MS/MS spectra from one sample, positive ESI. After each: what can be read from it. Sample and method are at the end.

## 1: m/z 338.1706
- 72.0810   468 "C4H10N+"
- 101.0710   109 "C4H9N2O+"
- 120.0808   999 "C8H10N+"
- 127.0502   391 "C5H7N2O2+"
- 129.1022   669 "C6H13N2O+"
- 136.0757   257 "C8H10NO+"
- 145.0607   94 "C5H9N2O3+ (loss of C11H15NO2)"
- 157.0975   169 "C7H13N2O2+ (loss of C9H11NO3)"
- 165.0548   228 "C9H9O3+ (loss of C7H15N3O2)"
- 166.0863   638 "C9H12NO2+ (loss of C7H12N2O3)"
- 173.0560   114 "C6H9N2O4+ (loss of C10H15NO)"
- 182.0811   366 "C9H12NO3+ (loss of C7H12N2O2)"
- 221.1286   124 "C12H17N2O2+ (loss of C4H7NO3)"
- 338.1686   129 "precursor"
Annotation: Likely formula C16H23N3O5 ([M+H]+, ion C16H24N3O5+). (p = 0.94). tR 65 s.
Structure candidates for C16H23N3O5 [M+H]+, most likely first: Gly-Val-Tyr, CC(C)C(NC(=O)CN)C(=O)NC(Cc1ccc(O)cc1)C(=O)O 19%; Val-Gly-Tyr, CC(C)C(N)C(=O)NCC(=O)NC(Cc1ccc(O)cc1)C(=O)O 4%; none of these 77%

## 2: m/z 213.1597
- 70.0655   67 "C4H8N+ (loss of C7H13NO2)"
- 72.0811   36 "C4H10N+ (loss of C7H11NO2)"
- 86.0965   52 "C5H12N+ (loss of C6H9NO2)"
- 88.0757   37 "C4H10NO+ (loss of C7H11NO)"
- 100.0757   158 "C5H10NO+ (loss of C6H11NO)"
- 114.0914   204 "C6H12NO+ (loss of C5H9NO)"
- 116.0705   24 "C5H10NO2+ (loss of C6H11N)"
- 125.0708   31 "C6H9N2O+ (loss of C5H12O)"
- 128.0704   44 "C6H10NO2+ (loss of C5H11N)"
- 163.0278   24
- 167.1543   124 "C10H19N2+ (loss of CH2O2)"
- 168.1020   54 "C9H14NO2+ (loss of C2H7N)"
- 196.0971   71
- 213.1599   999 "precursor"
Annotation: The ion is C11H21N2O2+. (p = 0.98). tR 66 s.

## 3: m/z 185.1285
- 70.0654   171 "C4H8N+ (loss of C5H9NO2)"
- 71.0494   79 "C4H7O+ (loss of C5H10N2O)"
- 72.0811   26
- 84.9598   99
- 102.9705   28
- 114.0913   31
- 115.0866   999 "C5H11N2O+ (loss of C4H6O)"
- 116.9721   35
- 117.9797   64
- 139.1229   75 "C8H15N2+ (loss of CH2O2)"
- 163.0279   89
- 167.1182   86 "C9H15N2O+ (loss of H2O)"
- 181.0384   25
- 185.1285   151 "precursor"
Annotation: The ion is C9H17N2O2+. (p = 1.00). tR 68 s.

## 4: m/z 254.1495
- 70.0655   30
- 81.0700   67 "C6H9+ (loss of C6H11N3O3)"
- 87.0442   21
- 95.0605   38
- 110.0713   999 "C5H8N3+ (loss of C7H12O3)"
- 120.0806   21
- 134.0273   23
- 148.0425   26
- 156.0769   911 "C6H10N3O2+ (loss of C6H10O)"
- 157.0809   36
- 208.1448   134 "C11H18N3O+ (loss of CH2O2)"
- 236.1403   60 "C12H18N3O2+ (loss of H2O)"
- 254.1503   349 "precursor"
Annotation: [M+H]+ of C12H19N3O3: 2-(hexanoylamino)-3-(1H-imidazol-5-yl)propanoic acid, CCCCCC(=O)NC(Cc1cnc[nH]1)C(=O)O, or an isomer much like it. Likely class: Carboxylic acids and derivatives. (p = 0.91). tR 69 s.
Structure candidates for C12H19N3O3 [M+H]+, most likely first: 2-(hexanoylamino)-3-(1H-imidazol-5-yl)propanoic acid, CCCCCC(=O)NC(Cc1cnc[nH]1)C(=O)O 37%; His-C6:0, CCCCCC(=O)NC(Cc1ncc[nH]1)C(=O)O 4%; none of these 59%

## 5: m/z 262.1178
- 84.0445   191
- 86.0965   591
- 121.0645   97
- 130.0652   194 "C9H8N+ (loss of C4H8N2O3)"
- 132.0807   253 "C9H10N+ (loss of C4H6N2O3)"
- 132.1019   270
- 144.0809   766 "C10H10N+ (loss of C3H6N2O3)"
- 159.0918   756 "C10H11N2+ (loss of C3H5NO3)"
- 170.0602   406 "C11H8NO+ (loss of C2H8N2O2)"
- 202.0867   161
- 203.0816   207 "C11H11N2O2+ (loss of C2H5NO)"
- 243.1134   184
- 244.1174   101
- 245.0920   999 "C13H13N2O3+ (loss of NH3)"
Annotation: Tentative: Trp-gly (C13H15N3O3, [M+H]+), NC(Cc1c[nH]c2ccccc12)C(=O)NCC(=O)O, or a close isomer. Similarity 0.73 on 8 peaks. tR 71 s.

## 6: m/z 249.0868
- 130.0653   661 "C9H8N+ (loss of C3H5NO4)"
- 132.0444   220 "C8H6NO+ (loss of C4H7NO3)"
- 146.0601   999 "C9H8NO+ (loss of C3H5NO3)"
- 156.0764   215
- 157.0759   269 "C10H9N2+ (loss of C2H4O4)"
- 158.0600   732 "C10H8NO+ (loss of C2H5NO3)"
- 159.0916   496 "C10H11N2+ (loss of C2H2O4)"
- 175.0865   272 "C10H11N2O+ (loss of C2H2O3)"
- 185.0706   220 "C11H9N2O+ (loss of CH2O2 + H2O)"
- 187.0867   949 "C11H11N2O+ (loss of CH2O3)"
- 188.0706   659 "C11H10NO2+ (loss of CH3NO2)"
- 204.0665   251 "C11H10NO3+ (loss of CH3NO)"
- 219.0768   832 "C11H11N2O3+ (loss of CH2O)"
- 249.0869   268 "precursor"
Annotation: Likely formula C12H12N2O4 ([M+H]+, ion C12H13N2O4+). (p = 0.91). tR 71 s.
Structure candidates for C12H12N2O4 [M+H]+, most likely first: 2-formamido-3-(5-hydroxy-1H-indol-3-yl)propanoic acid, O=CNC(Cc1c[nH]c2ccc(O)cc12)C(=O)O 12%; 2-(carboxyamino)-3-(1H-indol-3-yl)propanoic acid, O=C(O)NC(Cc1c[nH]c2ccccc12)C(=O)O 6%; O=C(O)C(=O)NCCc1c[nH]c2ccc(O)cc12 (in silico) 5%; none of these 77%

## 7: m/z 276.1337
- 84.0445   224 "C4H6NO+ (loss of C10H12N2O2)"
- 86.0965   40
- 88.0392   42 "C3H6NO2+ (loss of C11H12N2O)"
- 120.0808   999 "C8H10N+ (loss of C6H8N2O3)"
- 128.0705   163 "C6H10NO2+ (loss of C8H8N2O)"
- 130.0652   42 "C9H8N+ (loss of C5H10N2O3)"
- 132.0809   63 "C9H10N+ (loss of C5H8N2O3)"
- 139.9822   125
- 144.0807   98 "C10H10N+ (loss of C4H8N2O3)"
- 159.0920   145 "C10H11N2+ (loss of C4H7NO3)"
- 170.0601   43 "C11H8NO+ (loss of C3H10N2O2)"
- 186.0912   107 "C12H12NO+ (loss of C2H6N2O2)"
- 231.1129   569 "C13H15N2O2+ (loss of CH3NO)"
- 259.1075   632 "C14H15N2O3+ (loss of NH3)"
Annotation: The ion is C14H18N3O3+. Likely class: Carboxylic acids and derivatives. (p = 1.00). tR 72 s.
Structure candidates for C14H17N3O3 [M+H]+, most likely first: Cyclo(S-Phe-S-Gln), NC(=O)CCC1NC(=O)C(Cc2ccccc2)NC1=O 30%; none of these 70%

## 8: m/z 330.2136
- 60.0561   129
- 70.0654   230 "C4H8N+"
- 86.0965   295 "C5H12N+"
- 112.0869   97 "C5H10N3+"
- 114.1026   75 "C5H12N3+"
- 115.0866   78 "C5H11N2O+"
- 116.0706   189 "C5H10NO2+"
- 128.1070   417 "C7H14NO+"
- 130.0975   62 "C5H12N3O+"
- 156.1020   131
- 158.0925   398 "C6H12N3O2+ (loss of C8H16N2O2)"
- 175.1190   783 "C6H15N4O2+ (loss of C8H13NO2)"
- 229.1546   51 "C11H21N2O3+ (loss of C3H7N3O)"
- 330.2133   999 "precursor"
Annotation: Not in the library, but it fragments like isoleucylarginine (CCC(C)C(N)C(=O)NC(CCCN=C(N)N)C(=O)O) offset by +42.0106 = +C2H2O. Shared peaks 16, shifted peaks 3. Likely C14H27N5O4, observed as [M+H]+. The scaffold is a hypothesis. tR 73 s.

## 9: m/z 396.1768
- 72.0810   731 "C4H10N+"
- 86.0965   572 "C5H12N+"
- 120.0808   999 "C8H10N+"
- 136.0758   938 "C8H10NO+"
- 165.0549   163 "C9H9O3+"
- 166.0863   161 "C9H12NO2+"
- 169.0973   168 "C8H13N2O2+"
- 182.0813   284 "C9H12NO3+"
- 187.1078   239 "C8H15N2O3+"
- 215.1028   302 "C9H15N2O4+ (loss of C9H11NO3)"
- 249.1234   297 "C13H17N2O3+ (loss of C5H9NO4)"
- 249.1598   377 "C14H21N2O2+ (loss of C4H5NO5)"
- 277.1184   144 "C14H17N2O4+ (loss of C4H9NO3)"
- 297.1078   152 "C13H17N2O6+ (loss of C5H9NO)"
Annotation: Likely formula C18H25N3O7 ([M+H]+, ion C18H26N3O7+). Likely class: Polypeptides. (p = 0.99). tR 77 s.
Structure candidates for C18H25N3O7 [M+H]+, most likely first: Val-Asp-Tyr, CC(C)C(N)C(=O)NC(CC(=O)O)C(=O)NC(Cc1ccc(O)cc1)C(=O)O 49%; none of these 51%

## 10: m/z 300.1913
- 61.0110   60
- 70.0654   999 "C4H8N+"
- 86.0965   92 "C5H12N+"
- 97.0284   28
- 130.0863   28
- 141.1023   431 "C7H13N2O+ (loss of C7H13NO3)"
- 144.1019   42
- 145.0318   33
- 158.1177   30
- 163.0423   51
- 169.0972   320 "C8H13N2O2+ (loss of C6H13NO2)"
- 229.1548   803 "C11H21N2O3+ (loss of C3H5NO)"
- 230.1578   50
- 300.1914   163 "precursor"
Annotation: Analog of diprotin A (CCC(C)C(N)C(=O)N1CCCC1C(=O)NC(C(=O)O)C(C)CC); mass difference -42.0470, -C3H6. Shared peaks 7, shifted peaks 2. Likely C14H25N3O4, observed as [M+H]+. The link is tentative. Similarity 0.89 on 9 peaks. tR 77 s.

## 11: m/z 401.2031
- 70.0654   491 "C4H8N+"
- 72.0811   34
- 86.0965   78 "C5H12N+"
- 144.0809   45 "C10H10N+"
- 156.0768   23
- 173.0922   999 "C7H13N2O3+"
- 174.0960   27
- 201.1236   200 "C9H17N2O3+"
- 215.1389   44 "C10H19N2O3+ (loss of C7H10N2O4)"
- 229.1183   23
Annotation: Likely formula C17H28N4O7 ([M+H]+, ion C17H29N4O7+). (p = 0.97). tR 77 s.
Structure candidates for C17H28N4O7 [M+H]+, most likely first: CC(C)CC(N)C(=O)NC(CC(=O)O)C(=O)N1CCCC1C(=O)NCC(=O)O (in silico) 5%; CC(C)CC(NC(=O)C(N)CC(=O)O)C(=O)N1CCCC1C(=O)NCC(=O)O (in silico) 4%; CCC(C)C(NC(=O)C(N)CC(=O)O)C(=O)N1CCCC1C(=O)NCC(=O)O (in silico) 3%; none of these 88%

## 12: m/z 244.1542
- 60.0812   56 "C3H10N+ (loss of C9H12O4)"
- 70.0654   34
- 72.0810   64 "C4H10N+ (loss of C8H12O4)"
- 83.0493   147 "C5H7O+ (loss of C7H15NO3)"
- 84.0809   37
- 85.0285   999 "C4H5O2+ (loss of C8H17NO2)"
- 86.0965   125 "C5H12N+ (loss of C7H10O4)"
- 98.0965   61 "C6H12N+ (loss of C6H10O4)"
- 101.0598   48 "C5H9O2+ (loss of C7H13NO2)"
- 113.9637   333
- 129.1023   36
- 131.9744   165
- 185.0809   280 "C9H13O4+ (loss of C3H9N)"
- 244.1542   268 "precursor"
Annotation: [M+H]+ of CAR 5:1, C12H21NO4 (rule-based lipid annotation). tR 78 s.

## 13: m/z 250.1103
- 56.0500   126 "C3H6N+ (loss of C7H14O4S)"
- 56.9652   64
- 70.0654   67 "C4H8N+ (loss of C6H12O4S)"
- 72.0810   75 "C4H10N+ (loss of C6H10O4S)"
- 74.0239   141 "C2H4NO2+ (loss of C8H16O2S)"
- 75.0266   70
- 120.0809   152 "C8H10N+ (loss of C2H10O4S)"
- 133.0319   223 "C5H9O2S+ (loss of C5H11NO2)"
- 140.1071   490 "C8H14NO+ (loss of C2H6O3S)"
- 156.0766   69
- 166.0533   347 "C5H12NO3S+ (loss of C5H8O)"
- 186.1125   999 "C9H16NO3+ (loss of CH4OS)"
- 204.1048   76 "C9H18NO2S+ (loss of CH2O2)"
- 250.1087   90 "precursor"
Annotation: Likely formula C10H19NO4S ([M+H]+, ion C10H20NO4S+). (p = 0.94). tR 78 s.
Structure candidates for C10H19NO4S [M+H]+, most likely first: CCCCC(=O)NC(CCS(C)=O)C(=O)O (in silico) 12%; none of these 88%

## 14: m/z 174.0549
- 57.0704   60
- 69.0339   49 "C4H5O+ (loss of C6H3NO)"
- 90.0550   98
- 114.0914   236
- 118.0651   106 "C8H8N+ (loss of C2O2)"
- 129.0448   47
- 130.0651   56 "C9H8N+ (loss of CO2)"
- 132.0444   359 "C8H6NO+ (loss of C2H2O)"
- 146.0601   999 "C9H8NO+ (loss of CO)"
- 147.0643   69
- 150.0145   52
- 151.9377   45
- 156.1019   46
- 174.0550   703 "precursor"
Annotation: The ion is C10H8NO2+. (p = 1.00). tR 78 s.
Structure candidates, most likely first: (2-oxo-2,3-dihydro-1H-indol-3-yl)acetic acid, O=C(O)CC1C(O)=Nc2ccccc21 as [M+H-H2O]+ 26%; N-Phenylmaleimide, O=C1C=CC(=O)N1c1ccccc1 as [M+H]+ 4%; none of these 70%

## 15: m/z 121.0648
- 53.0391   21 "C4H5+ (loss of C4H4O)"
- 56.0500   28
- 56.9652   43
- 74.0604   34
- 79.0546   29 "C6H7+ (loss of C2H2O)"
- 84.9598   65
- 91.0542   256 "C7H7+ (loss of CH2O)"
- 93.0699   382 "C7H9+ (loss of CO)"
- 95.0492   159 "C6H7O+ (loss of C2H2)"
- 97.0077   102
- 103.0542   331 "C8H7+ (loss of H2O)"
- 105.0444   31
- 105.0699   128
- 121.0649   999 "precursor"
Annotation: The ion is C8H9O+. (p = 1.00). tR 80 s.

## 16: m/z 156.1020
- 57.0703   624 "C4H9+ (loss of C4H5NO2)"
- 69.0702   90 "C5H9+ (loss of C3H5NO2)"
- 72.0447   392 "C3H6NO+ (loss of C5H8O)"
- 72.9374   135
- 85.0649   999 "C5H9O+ (loss of C3H5NO)"
- 86.0965   536 "C5H12N+ (loss of C3H2O2)"
- 97.0649   117 "C6H9O+ (loss of C2H5NO)"
- 102.0915   144 "C5H12NO+ (loss of C3H2O)"
- 110.0714   156
- 113.9637   210
- 114.0914   351 "C6H12NO+ (loss of C2H2O)"
- 128.1070   89 "C7H14NO+ (loss of CO)"
- 128.1433   141
- 156.1019   357 "precursor"
Annotation: Tentative composition C8H14NO2+. (p = 0.84). tR 82 s.

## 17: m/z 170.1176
- 56.9652   25
- 67.0546   24
- 72.0447   31
- 84.0445   40 "C4H6NO+ (loss of C5H10O)"
- 88.9527   29
- 89.0710   46
- 109.1011   29
- 110.0603   24
- 111.0440   49 "C6H7O2+ (loss of C3H9N)"
- 124.0756   47 "C7H10NO+ (loss of C2H6O)"
- 124.1121   23
- 152.1070   999 "C9H14NO+ (loss of H2O)"
- 153.1105   49
- 170.1175   667 "precursor"
Annotation: Likely formula C9H15NO2 ([M+H]+, ion C9H16NO2+). (p = 0.81). tR 82 s.

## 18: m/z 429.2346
- 70.0654   825 "C4H8N+"
- 72.0810   165 "C4H10N+"
- 86.0965   25
- 136.0619   29
- 169.0972   48 "C8H13N2O2+"
- 169.1335   37
- 185.0921   33
- 187.1076   45 "C8H15N2O3+"
- 215.1038   36
- 215.1392   999 "C10H19N2O3+"
- 216.1425   39
- 217.1184   87 "C9H17N2O4+"
- 330.1659   27
Annotation: Likely formula C19H32N4O7 ([M+H]+, ion C19H33N4O7+). (p = 1.00). tR 84 s.
Structure candidates for C19H32N4O7 [M+H]+, most likely first: CC(C)C(N)C(=O)NC(CC(=O)O)C(=O)N1CCCC1C(=O)NC(C(=O)O)C(C)C (in silico) 22%; none of these 78%

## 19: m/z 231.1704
- 57.0703   119 "C4H9+ (loss of C7H14N2O3)"
- 72.0810   316 "C4H10N+ (loss of C7H13NO3)"
- 86.0965   807 "C5H12N+ (loss of C6H11NO3)"
- 88.0393   135 "C3H6NO2+ (loss of C8H17NO)"
- 100.0757   494 "C5H10NO+ (loss of C6H13NO2)"
- 102.0549   134 "C4H8NO2+ (loss of C7H15NO)"
- 118.0862   403 "C5H12NO2+ (loss of C6H11NO)"
- 130.0500   126 "C5H8NO3+ (loss of C6H15N)"
- 132.1020   142 "C6H14NO2+ (loss of C5H9NO)"
- 152.9913   133
- 168.1383   314 "C10H18NO+ (loss of CH5NO2)"
- 196.1333   122 "C11H18NO2+ (loss of H2O + NH3)"
- 214.1438   999 "C11H20NO3+ (loss of NH3)"
- 231.1705   385 "precursor"
Annotation: Likely formula C11H22N2O3 ([M+H]+, ion C11H23N2O3+). (p = 0.96). tR 84 s.
Structure candidates for C11H22N2O3 [M+H]+, most likely first: 2-(5-aminopentanoylamino)-4-methylpentanoic acid, CC(C)CC(NC(=O)CCCCN)C(=O)O 36%; none of these 64%

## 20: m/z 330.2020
- 70.0654   999 "C4H8N+"
- 74.0603   155 "C3H8NO+"
- 86.0965   118 "C5H12N+"
- 116.0707   69 "C5H10NO2+"
- 127.0865   45 "C6H11N2O+"
- 153.1023   68 "C8H13N2O+ (loss of C7H15NO4)"
- 155.0815   60 "C7H11N2O2+ (loss of C8H17NO3)"
- 171.1128   341 "C8H15N2O2+ (loss of C7H13NO3)"
- 187.1441   75 "C9H19N2O2+ (loss of C6H9NO3)"
- 199.1077   235 "C9H15N2O3+ (loss of C6H13NO2)"
- 218.1022   40 "C9H16NO5+ (loss of C6H12N2)"
- 229.1548   868 "C11H21N2O3+ (loss of C4H7NO2)"
- 230.1581   42
- 330.2023   235 "precursor"
Annotation: Likely formula C15H27N3O5 ([M+H]+, ion C15H28N3O5+). (p = 0.97). tR 86 s.
Structure candidates for C15H27N3O5 [M+H]+, most likely first: Thr-Pro-Ile, CCC(C)C(NC(=O)C1CCCN1C(=O)C(N)C(C)O)C(=O)O 50%; Thr-Pro-Leu, CC(C)CC(NC(=O)C1CCCN1C(=O)C(N)C(C)O)C(=O)O 9%; none of these 41%

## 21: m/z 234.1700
- 72.0811   310 "C4H10N+ (loss of C7H14O4)"
- 74.0602   111 "C3H8NO+ (loss of C8H16O3)"
- 86.0964   182 "C5H12N+ (loss of C6H12O4)"
- 100.1121   677 "C6H14N+ (loss of C5H10O4)"
- 110.0713   141
- 121.0648   473 "C8H9O+ (loss of C3H15NO3)"
- 140.1071   140 "C8H14NO+ (loss of C3H10O3)"
- 158.1177   551 "C8H16NO2+ (loss of C3H8O2)"
- 175.0869   92
- 188.0711   127
- 188.1645   174 "C10H22NO2+ (loss of CH2O2)"
- 216.1597   999 "C11H22NO3+ (loss of H2O)"
- 217.0970   97
- 234.1701   998 "precursor"
Annotation: Likely formula C11H23NO4 ([M+H]+, ion C11H24NO4+). (p = 0.82). tR 87 s.

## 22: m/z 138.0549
- 55.9349   34
- 56.9653   144
- 67.0546   31
- 79.0181   38
- 91.0542   42
- 93.0700   85
- 95.0493   49 "C6H7O+ (loss of HNCO)"
- 96.0445   662 "C5H6NO+ (loss of C2H2O)"
- 97.0648   50
- 121.0649   598
- 124.0395   999 "C6H6NO2+ (loss of CH2)"
- 125.0431   39
- 128.9508   43
- 138.0552   371 "precursor"
Annotation: The ion is C7H8NO2+. Likely class: Pyridines and derivatives. (p = 1.00). tR 88 s.

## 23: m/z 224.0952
- 71.0859   64 "C5H11+ (loss of C3H7NO4S)"
- 81.0701   416 "C6H9+ (loss of C2H9NO4S)"
- 94.0652   30
- 99.0805   81 "C6H11O+ (loss of C2H7NO3S)"
- 108.0115   33
- 113.0234   37
- 121.0649   233 "C8H9O+ (loss of H9NO3S)"
- 126.0221   999 "C2H8NO3S+ (loss of C6H10O)"
- 136.0758   73 "C8H10NO+ (loss of H8O3S)"
- 146.0601   45
- 164.0707   121
- 205.0434   37
- 206.0820   28
- 224.0927   45 "precursor"
Annotation: Likely formula C8H17NO4S ([M+H]+, ion C8H18NO4S+). Likely class: Fatty Acyls. (p = 0.98). tR 89 s.
Structure candidates for C8H17NO4S [M+H]+, most likely first: 2-(4-methylpentanoylamino)ethanesulfonic acid, CC(C)CCC(=O)NCCS(=O)(=O)O (in silico) 20%; hexanoyltaurine, CCCCCC(=O)NCCS(=O)(=O)O 8%; none of these 72%

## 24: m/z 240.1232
- 70.0655   210 "C4H8N+ (loss of C8H10O4)"
- 86.0966   122 "C5H12N+ (loss of C7H6O4)"
- 89.0597   201 "C4H9O2+ (loss of C8H9NO2)"
- 110.0713   84
- 124.0759   143 "C7H10NO+ (loss of C5H8O3)"
- 134.0600   140 "C8H8NO+ (loss of C4H10O3)"
- 140.0706   125 "C7H10NO2+ (loss of C5H8O2)"
- 142.0866   168 "C7H12NO2+ (loss of C5H6O2)"
- 152.0708   999 "C8H10NO2+ (loss of C4H8O2)"
- 153.0743   185
- 169.0972   75
- 170.0812   175 "C8H12NO3+ (loss of C4H6O)"
- 184.0970   233 "C9H14NO3+ (loss of C3H4O)"
- 240.1224   339 "precursor"
Annotation: Likely formula C12H17NO4 ([M+H]+, ion C12H18NO4+). (p = 0.94). tR 89 s.
Structure candidates for C12H17NO4 [M+H]+, most likely first: CCCC(=O)OCc1cnc(C)c(O)c1CO (in silico) 20%; none of these 80%

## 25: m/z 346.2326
- 70.0654   42 "C4H8N+"
- 72.0811   32
- 86.0966   999 "C5H12N+"
- 99.0918   78 "C5H11N2+"
- 116.0708   29
- 199.1806   373 "C11H23N2O+ (loss of C5H9NO4)"
- 214.0976   65
- 215.1393   61 "C10H19N2O3+ (loss of C6H13NO2)"
- 227.1757   132 "C12H23N2O2+ (loss of C4H9NO3)"
- 233.1496   50 "C10H21N2O4+ (loss of C6H11NO)"
- 286.1186   34
- 296.2076   56
- 314.2177   47
- 328.2235   32
Annotation: Likely formula C16H31N3O5 ([M+H]+, ion C16H32N3O5+). Likely class: Polypeptides. (p = 0.96). tR 89 s.

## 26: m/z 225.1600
- 71.0495   64 "C4H7O+ (loss of C8H14N2O)"
- 86.0966   26
- 96.0809   32
- 110.0602   118 "C6H8NO+ (loss of C6H13NO)"
- 121.0649   999 "C8H9O+ (loss of C4H12N2O)"
- 122.0684   50
- 125.1074   132 "C7H13N2+ (loss of C5H8O2)"
- 138.0915   250 "C8H12NO+ (loss of C4H9NO)"
- 179.1189   31
- 180.1020   697 "C10H14NO2+ (loss of C2H7N)"
- 181.1061   30
- 203.0596   36
- 208.0605   29
- 225.1600   420 "precursor"
Annotation: The ion is C12H21N2O2+. (p = 1.00). tR 92 s.

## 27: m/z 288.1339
- 70.0655   36
- 72.0811   34
- 86.0965   77 "C5H12N+"
- 95.0605   32
- 105.0700   69 "C8H9+ (loss of C7H9N3O3)"
- 110.0714   999 "C5H8N3+ (loss of C10H10O3)"
- 116.0707   54 "C5H10NO2+ (loss of C10H8N2O)"
- 130.0863   46 "C6H12NO2+ (loss of C9H6N2O)"
- 143.1181   103
- 156.0770   632 "C6H10N3O2+ (loss of C9H8O)"
- 225.0915   26
- 242.1288   139 "C14H16N3O+ (loss of CH2O2)"
- 270.1232   36
- 288.1341   238 "precursor"
Annotation: The ion is C15H18N3O3+. Likely class: Carboxylic acids and derivatives. (p = 0.99). tR 92 s.

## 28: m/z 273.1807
- 86.0966   205 "C5H12N+ (loss of C8H13NO4)"
- 124.0758   109 "C7H10NO+ (loss of C6H15NO3)"
- 142.0864   127 "C7H12NO2+ (loss of C6H13NO2)"
- 160.0970   999 "C7H14NO3+ (loss of C6H11NO)"
- 161.1006   32
- 170.0813   46 "C8H12NO3+ (loss of C5H13NO)"
- 255.1704   57 "C13H23N2O3+ (loss of H2O)"
- 273.1810   91 "precursor"
Annotation: Likely formula C13H24N2O4 ([M+H]+, ion C13H25N2O4+). (p = 0.99). tR 93 s.
Structure candidates for C13H24N2O4 [M+H]+, most likely first: CC(C)CC(N)C(=O)N1CCCC1C(O)CC(=O)O (in silico) 14%; CCC(C)C(N)C(=O)N1CCCC1C(O)CC(=O)O (in silico) 5%; none of these 81%

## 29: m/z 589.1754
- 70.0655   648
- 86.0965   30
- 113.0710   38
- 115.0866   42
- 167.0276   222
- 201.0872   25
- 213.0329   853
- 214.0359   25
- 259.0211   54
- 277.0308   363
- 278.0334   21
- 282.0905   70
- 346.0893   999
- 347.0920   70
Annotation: Unassigned. tR 95 s.

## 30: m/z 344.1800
- 70.0655   189 "C4H8N+"
- 72.0811   64 "C4H10N+"
- 86.0966   263 "C5H12N+"
- 116.0707   999 "C5H10NO2+"
- 141.1024   69
- 180.0880   49
- 183.1129   47
- 186.1239   107
- 200.1408   41
- 201.1235   433 "C9H17N2O3+ (loss of C6H9NO3)"
- 229.1186   48
- 242.0749   70
- 301.1474   43
- 327.1186   51
Annotation: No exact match. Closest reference: Valylproline, CC(C)C(N)C(=O)N1CCCC1C(=O)O ([M+H]+ 215.1390), shifted by +129.0426 (+C5H7NO3). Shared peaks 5, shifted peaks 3. Likely C15H25N3O6, observed as [M+H]+. The scaffold is a hypothesis. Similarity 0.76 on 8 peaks. tR 95 s.

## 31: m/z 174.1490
- 57.0704   58 "C4H9+ (loss of C5H11NO2)"
- 58.0656   172 "C3H8N+ (loss of C6H12O2)"
- 69.0702   141 "C5H9+ (loss of C4H11NO2)"
- 71.0495   70 "C4H7O+ (loss of C5H13NO)"
- 72.0811   77 "C4H10N+ (loss of C5H10O2)"
- 86.0966   61 "C5H12N+ (loss of C4H8O2)"
- 90.0550   79 "C3H8NO2+ (loss of C6H12)"
- 93.0700   60 "C7H9+ (loss of C2H11NO2)"
- 97.1013   69 "C7H13+ (loss of C2H7NO2)"
- 104.0707   142 "C4H10NO2+ (loss of C5H10)"
- 121.1012   69 "C9H13+ (loss of 2 H2O + NH3)"
- 146.0602   55
- 156.1385   999 "C9H18NO+ (loss of H2O)"
- 174.1491   409 "precursor"
Annotation: Likely formula C9H19NO2 ([M+H]+, ion C9H20NO2+). (p = 0.81). tR 96 s.
Structure candidates for C9H19NO2 [M+H]+, most likely first: 9-aminononanoic acid, NCCCCCCCCC(=O)O 11%; none of these 89%

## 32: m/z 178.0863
- 91.0543   31
- 118.0652   76 "C8H8N+ (loss of C2H4O2)"
- 119.0492   27
- 120.0808   32
- 132.0445   163 "C8H6NO+ (loss of C2H6O)"
- 132.0809   429 "C9H10N+ (loss of CH2O2)"
- 133.0845   21
- 142.0653   46 "C10H8N+ (loss of 2 H2O)"
- 150.0553   34
- 150.0916   38
- 160.0759   999 "C10H10NO+ (loss of H2O)"
- 161.0791   53
- 178.0864   171 "precursor"
Annotation: The ion is C10H12NO2+. (p = 1.00). tR 97 s.

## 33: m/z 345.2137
- 70.0654   91 "C4H8N+"
- 72.0811   644 "C4H10N+"
- 86.0966   833 "C5H12N+"
- 116.0707   359 "C5H10NO2+"
- 127.0867   175 "C6H11N2O+"
- 141.1023   308 "C7H13N2O+"
- 155.1182   87 "C8H15N2O+ (loss of C7H14N2O4)"
- 169.0973   222 "C8H13N2O2+ (loss of C7H16N2O3)"
- 183.1131   144 "C9H15N2O2+ (loss of C6H14N2O3)"
- 186.1239   999 "C8H16N3O2+ (loss of C7H13NO3)"
- 200.1396   318 "C9H18N3O2+ (loss of C6H11NO3)"
- 201.1235   427 "C9H17N2O3+ (loss of C6H12N2O2)"
- 214.1189   224 "C9H16N3O3+ (loss of C6H13NO2)"
- 228.1346   146 "C10H18N3O3+ (loss of C5H11NO2)"
Annotation: Likely formula C15H28N4O5 ([M+H]+, ion C15H29N4O5+). (p = 0.99). tR 99 s.

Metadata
Source given for the study: environmental samples
Instrument: Q Exactive
Preparation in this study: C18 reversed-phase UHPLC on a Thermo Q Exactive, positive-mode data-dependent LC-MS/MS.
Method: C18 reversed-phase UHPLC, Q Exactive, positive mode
Project: EMP 500 Metabolomics
Accession: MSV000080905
